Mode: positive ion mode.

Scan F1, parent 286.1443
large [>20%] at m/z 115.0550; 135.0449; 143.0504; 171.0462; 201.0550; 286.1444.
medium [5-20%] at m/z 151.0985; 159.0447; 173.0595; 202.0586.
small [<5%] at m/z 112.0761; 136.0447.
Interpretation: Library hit: Piperine; C17H19NO3; [M+H]+; O=C(C=CC=Cc1ccc2c(c1)OCO2)N1CCCCC1. Eluted at 6.0 min.
Peak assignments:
  286.1444 C17H20NO3+ precursor
  201.0550 C12H9O3+ from *C(=O)C=CC=Cc1ccc2c(c1)OCO2
  173.0595 C11H9O2+ from *C=CC=Cc1ccc2c(c1)OCO2
  159.0447 C10H7O2+
  135.0449 C8H7O2+
  115.0550 C9H7+
  112.0761 C6H10NO+ from *C(=O)N1CCCCC1

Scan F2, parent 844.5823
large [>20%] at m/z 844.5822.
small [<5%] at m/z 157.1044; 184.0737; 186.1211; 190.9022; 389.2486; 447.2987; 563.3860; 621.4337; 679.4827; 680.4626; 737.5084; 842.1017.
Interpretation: Formula only (level 4): ion C49H83NO8P+; adduct uncertain. Eluted at 10.6 min.
Peak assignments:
  844.5822 C49H83NO8P+ precursor
  737.5084 C42H74O8P+
  680.4626 C38H67NO7P+
  679.4827 C43H68O4P+
  563.3860 C33H56O5P+
  447.2987 C26H41NO5+•
  389.2486 C27H33O2+
  184.0737 C5H15NO4P+

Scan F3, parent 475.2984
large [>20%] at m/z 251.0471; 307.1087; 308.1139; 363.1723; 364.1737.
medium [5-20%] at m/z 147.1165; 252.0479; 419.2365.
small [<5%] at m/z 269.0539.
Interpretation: C28H44O4P+; most likely C28H43O4P as [M+H]+. No structure assigned. Class: Organic phosphoric acids and derivatives. Eluted at 8.3 min.
Peak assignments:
  419.2365 C24H36O4P+ loss of C4H8
  363.1723 C20H28O4P+
  307.1087 C16H20O4P+
  251.0471 C12H12O4P+
  147.1165 C11H15+
Chance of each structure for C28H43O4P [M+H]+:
  bis(2,4-ditert-butylphenyl) hydrogen phosphate, CC(C)(C)c1ccc(OP(=O)(O)Oc2ccc(C(C)(C)C)cc2C(C)(C)C)c(C(C)(C)C)c1 30%
  bis(2,6-ditert-butylphenyl) hydrogen phosphate, CC(C)(C)c1cccc(C(C)(C)C)c1OP(=O)(O)Oc1c(C(C)(C)C)cccc1C(C)(C)C 7%
  CC(C)(C)CC(C)(C)c1ccc(OP(=O)(O)Oc2ccc(C(C)(C)CC(C)(C)C)cc2)cc1 4%
  bis(3,5-ditert-butylphenyl) hydrogen phosphate, CC(C)(C)c1cc(OP(=O)(O)Oc2cc(C(C)(C)C)cc(C(C)(C)C)c2)cc(C(C)(C)C)c1 3%
  something else 56%

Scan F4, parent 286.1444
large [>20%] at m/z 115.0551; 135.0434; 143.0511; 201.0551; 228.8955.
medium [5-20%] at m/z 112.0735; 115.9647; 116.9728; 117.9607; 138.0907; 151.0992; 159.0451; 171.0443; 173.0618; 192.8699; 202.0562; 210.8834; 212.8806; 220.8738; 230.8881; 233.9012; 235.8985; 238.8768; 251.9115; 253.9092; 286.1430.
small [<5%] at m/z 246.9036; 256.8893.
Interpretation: The ion is C17H20NO3+. Eluted at 10.7 min.
Peak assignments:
  286.1430 C17H20NO3+ precursor
  201.0551 C12H9O3+ loss of C5H11N
  171.0443 C11H7O2+
  138.0907 C8H12NO+
  135.0434 C8H7O2+
  115.0551 C9H7+

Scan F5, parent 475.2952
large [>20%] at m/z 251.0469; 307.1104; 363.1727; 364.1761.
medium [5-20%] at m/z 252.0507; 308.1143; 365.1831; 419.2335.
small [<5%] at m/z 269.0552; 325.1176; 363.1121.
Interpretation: C28H44O4P+; most likely C28H43O4P as [M+H]+. No structure assigned. Eluted at 8.3 min.
Peak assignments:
  419.2335 C24H36O4P+ loss of C4H8
  363.1727 C20H28O4P+
  307.1104 C16H20O4P+
  251.0469 C12H12O4P+
Chance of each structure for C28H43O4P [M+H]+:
  bis(2,4-ditert-butylphenyl) hydrogen phosphate, CC(C)(C)c1ccc(OP(=O)(O)Oc2ccc(C(C)(C)C)cc2C(C)(C)C)c(C(C)(C)C)c1 30%
  bis(2,6-ditert-butylphenyl) hydrogen phosphate, CC(C)(C)c1cccc(C(C)(C)C)c1OP(=O)(O)Oc1c(C(C)(C)C)cccc1C(C)(C)C 7%
  CC(C)(C)CC(C)(C)c1ccc(OP(=O)(O)Oc2ccc(C(C)(C)CC(C)(C)C)cc2)cc1 4%
  bis(3,5-ditert-butylphenyl) hydrogen phosphate, CC(C)(C)c1cc(OP(=O)(O)Oc2cc(C(C)(C)C)cc(C(C)(C)C)c2)cc(C(C)(C)C)c1 3%
  something else 56%

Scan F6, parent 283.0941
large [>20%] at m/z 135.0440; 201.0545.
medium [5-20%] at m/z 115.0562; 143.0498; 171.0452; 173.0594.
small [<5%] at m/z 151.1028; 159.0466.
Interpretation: The ion is C15H16NaO4+. This ion alone may not settle the call. Eluted at 6.0 min.
Peak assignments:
  201.0545 C12H9O3+ loss of C3H7NaO
  173.0594 C11H9O2+
  143.0498 C10H7O+
  135.0440 C8H7O2+

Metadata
Acquired on: maXis
Sample metadata: method: C18 RP-UHPLC positive maXis; run type: blank
Data set: GFOP - Food - Plate16 fruit/veg
